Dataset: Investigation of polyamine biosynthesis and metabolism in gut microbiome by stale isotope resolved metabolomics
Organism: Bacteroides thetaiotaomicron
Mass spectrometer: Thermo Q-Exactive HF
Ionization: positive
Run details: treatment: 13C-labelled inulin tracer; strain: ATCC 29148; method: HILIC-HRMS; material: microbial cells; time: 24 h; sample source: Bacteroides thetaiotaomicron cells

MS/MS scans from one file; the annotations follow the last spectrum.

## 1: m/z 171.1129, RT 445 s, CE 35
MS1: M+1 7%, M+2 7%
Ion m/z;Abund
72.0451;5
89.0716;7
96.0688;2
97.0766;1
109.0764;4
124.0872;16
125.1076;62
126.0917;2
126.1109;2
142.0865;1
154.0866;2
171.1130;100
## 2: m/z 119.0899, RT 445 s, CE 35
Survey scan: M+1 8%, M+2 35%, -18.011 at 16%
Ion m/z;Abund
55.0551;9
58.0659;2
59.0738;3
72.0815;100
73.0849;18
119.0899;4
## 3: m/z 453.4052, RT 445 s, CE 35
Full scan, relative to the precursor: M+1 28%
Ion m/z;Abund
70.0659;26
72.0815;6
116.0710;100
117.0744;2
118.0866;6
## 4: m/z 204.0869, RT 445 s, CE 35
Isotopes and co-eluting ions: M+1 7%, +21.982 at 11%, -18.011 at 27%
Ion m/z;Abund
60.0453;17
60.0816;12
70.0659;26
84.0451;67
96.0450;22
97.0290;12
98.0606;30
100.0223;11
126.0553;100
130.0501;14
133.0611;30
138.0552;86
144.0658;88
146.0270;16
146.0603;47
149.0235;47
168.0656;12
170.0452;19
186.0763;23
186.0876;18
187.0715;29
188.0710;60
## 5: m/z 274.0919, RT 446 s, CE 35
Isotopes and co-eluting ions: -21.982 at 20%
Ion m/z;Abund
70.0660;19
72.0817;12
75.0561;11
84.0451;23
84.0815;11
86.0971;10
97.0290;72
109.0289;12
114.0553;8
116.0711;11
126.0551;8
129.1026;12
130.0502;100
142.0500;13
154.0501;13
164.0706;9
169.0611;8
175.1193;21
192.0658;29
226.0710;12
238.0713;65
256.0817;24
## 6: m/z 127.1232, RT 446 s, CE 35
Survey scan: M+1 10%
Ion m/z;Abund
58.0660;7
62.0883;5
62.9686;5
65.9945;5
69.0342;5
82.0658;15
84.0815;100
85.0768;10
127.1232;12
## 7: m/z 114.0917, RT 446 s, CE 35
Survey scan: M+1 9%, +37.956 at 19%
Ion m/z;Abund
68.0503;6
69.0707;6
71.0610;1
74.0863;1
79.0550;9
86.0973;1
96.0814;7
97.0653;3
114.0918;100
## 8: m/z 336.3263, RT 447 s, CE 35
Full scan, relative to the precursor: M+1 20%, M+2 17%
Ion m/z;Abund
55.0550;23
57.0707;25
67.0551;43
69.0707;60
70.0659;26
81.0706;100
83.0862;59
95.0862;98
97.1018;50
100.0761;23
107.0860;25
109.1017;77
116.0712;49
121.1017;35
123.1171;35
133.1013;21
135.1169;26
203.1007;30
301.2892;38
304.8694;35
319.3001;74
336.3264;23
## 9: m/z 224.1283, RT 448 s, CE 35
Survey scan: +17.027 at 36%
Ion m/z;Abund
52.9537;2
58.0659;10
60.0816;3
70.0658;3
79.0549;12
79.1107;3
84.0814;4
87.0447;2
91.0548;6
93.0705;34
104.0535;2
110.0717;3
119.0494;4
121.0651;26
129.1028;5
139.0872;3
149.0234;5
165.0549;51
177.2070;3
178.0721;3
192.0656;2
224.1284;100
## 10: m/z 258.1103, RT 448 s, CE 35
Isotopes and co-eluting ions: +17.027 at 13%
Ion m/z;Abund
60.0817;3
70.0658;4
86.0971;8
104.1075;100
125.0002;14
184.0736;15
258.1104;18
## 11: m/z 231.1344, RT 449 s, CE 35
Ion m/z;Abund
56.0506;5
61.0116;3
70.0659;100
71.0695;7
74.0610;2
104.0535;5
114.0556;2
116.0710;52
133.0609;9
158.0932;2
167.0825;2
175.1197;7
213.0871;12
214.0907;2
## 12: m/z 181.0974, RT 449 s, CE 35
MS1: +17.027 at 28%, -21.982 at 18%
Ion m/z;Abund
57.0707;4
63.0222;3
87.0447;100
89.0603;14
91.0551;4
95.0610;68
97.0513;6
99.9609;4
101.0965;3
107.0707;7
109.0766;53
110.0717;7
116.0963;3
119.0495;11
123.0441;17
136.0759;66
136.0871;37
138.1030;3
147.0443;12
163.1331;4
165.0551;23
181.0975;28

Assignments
1 (171.1129): Composition C8H15N2O2+; not identified further. Likely class: Carboxylic acids and derivatives.
Peaks:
  171.1130 precursor
  125.1076 C7H13N2+
  109.0764 C6H9N2+
  89.0716 C3H9N2O+
  72.0451 C3H6NO+
2 (119.0899): No annotation.
3 (453.4052): C27H53N2O3+ fits the precursor and fragments; [M+H]+ of C27H52N2O3. Structure not assigned.
Peaks:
  118.0866 C5H12NO2+
  116.0710 C5H10NO2+
  72.0815 C4H10N+
  70.0659 C4H8N+
4 (204.0869): Composition C8H14NO5+; not identified further.
Chance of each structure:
  N-Acetyl-D-Mannosamine, CC(=O)NC(C=O)C(O)C(O)C(O)CO as [M+H-H2O]+ (0.10)
  N-acetylglucosamine, CC(=O)NC1C(O)OC(CO)C(O)C1O as [M+H-H2O]+ (0.07)
  CC1=NC2C(O1)OC(CO)C(O)C2O as [M+H]+ (0.03)
  other (0.80)
Peaks:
  186.0763 C8H12NO4+
  170.0452 C7H8NO4+
  168.0656 C8H10NO3+
  144.0658 C6H10NO3+
  138.0552 C7H8NO2+
  130.0501 C5H8NO3+
  126.0553 C6H8NO2+
  98.0606 C5H8NO+
  97.0290 C5H5O2+
  96.0450 C5H6NO+
  84.0451 C4H6NO+
  70.0659 C4H8N+
  60.0816 C3H10N+
  60.0453 C2H6NO+
5 (274.0919): Composition C11H16NO7+; not identified further. Likely class: Carboxylic acids and derivatives.
Chance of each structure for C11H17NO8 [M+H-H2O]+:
  N-Fructosyl pyroglutamate, O=C(O)C1CCC(=O)N1CC1(O)OC(CO)C(O)C1O (0.12)
  O=C(O)C1CCC(=O)N1CC1(O)OCC(O)C(O)C1O (0.07)
  O=C(CN1C(=O)CCC1C(=O)O)C(O)C(O)C(O)CO (0.04)
  other (0.77)
Peaks:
  256.0817 C11H14NO6+
  238.0713 C11H12NO5+
  226.0710 C10H12NO5+
  192.0658 C10H10NO3+
  164.0706 C9H10NO2+
  154.0501 C7H8NO3+
  142.0500 C6H8NO3+
  130.0502 C5H8NO3+
  126.0551 C6H8NO2+
  116.0711 C5H10NO2+
  114.0553 C5H8NO2+
  109.0289 C6H5O2+
  97.0290 C5H5O2+
  86.0971 C5H12N+
  84.0815 C5H10N+
  84.0451 C4H6NO+
  72.0817 C4H10N+
  70.0660 C4H8N+
6 (127.1232): Composition C7H15N2+; not identified further.
Peaks:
  127.1232 precursor
  85.0768 C4H9N2+
  84.0815 C5H10N+
  82.0658 C5H8N+
  58.0660 C3H8N+
7 (114.0917): Composition C6H12NO+; not identified further.
Peaks:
  114.0918 precursor
  97.0653 C6H9O+
  96.0814 C6H10N+
  86.0973 C5H12N+
  79.0550 C6H7+
  69.0707 C5H9+
  68.0503 C4H6N+
8 (336.3263): Ion C22H42NO+, likely [M+H]+ of C22H41NO; structure open.
Peaks:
  336.3264 precursor
  319.3001 C22H39O+
  301.2892 C22H37+
  135.1169 C10H15+
  133.1013 C10H13+
  123.1171 C9H15+
  121.1017 C9H13+
  109.1017 C8H13+
  107.0860 C8H11+
  100.0761 C5H10NO+
  97.1018 C7H13+
  95.0862 C7H11+
  83.0862 C6H11+
  81.0706 C6H9+
  70.0659 C4H8N+
  69.0707 C5H9+
  67.0551 C5H7+
  57.0707 C4H9+
  55.0550 C4H7+
9 (224.1283): Composition C12H18NO3+; not identified further.
Peaks:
  224.1284 precursor
  165.0549 C9H9O3+
  121.0651 C8H9O+
  119.0494 C8H7O+
  93.0705 C7H9+
  91.0548 C7H7+
  87.0447 C4H7O2+
  84.0814 C5H10N+
  79.0549 C6H7+
  70.0658 C4H8N+
  60.0816 C3H10N+
  58.0659 C3H8N+
10 (258.1103): [M]+, C8H21NO6P, C[N+](C)(C)CCOP(=O)(O)OCC(O)CO, Glycero-3-phosphocholine [level 2]. (Lipids and lipid-like molecules > Glycerophospholipids).
Peaks:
  258.1104 precursor
  184.0736 C5H15NO4P+
  125.0002 C2H6O4P+
  104.1075 C5H14NO+
  86.0971 C5H12N+
  60.0817 C3H10N+
11 (231.1344): Composition C10H19N2O4+; not identified further. Likely class: Carboxylic acids and derivatives.
Peaks:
  133.0609 C4H9N2O3+
  116.0710 C5H10NO2+
  70.0659 C4H8N+
  56.0506 C3H6N+
12 (181.0974): Composition C9H13N2O2+; not identified further.
Peaks:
  181.0975 precursor
  136.0759 C8H10NO+
  123.0441 C7H7O2+
  119.0495 C8H7O+
  109.0766 C6H9N2+
  95.0610 C5H7N2+
  91.0551 C7H7+
  87.0447 C4H7O2+
  57.0707 C4H9+
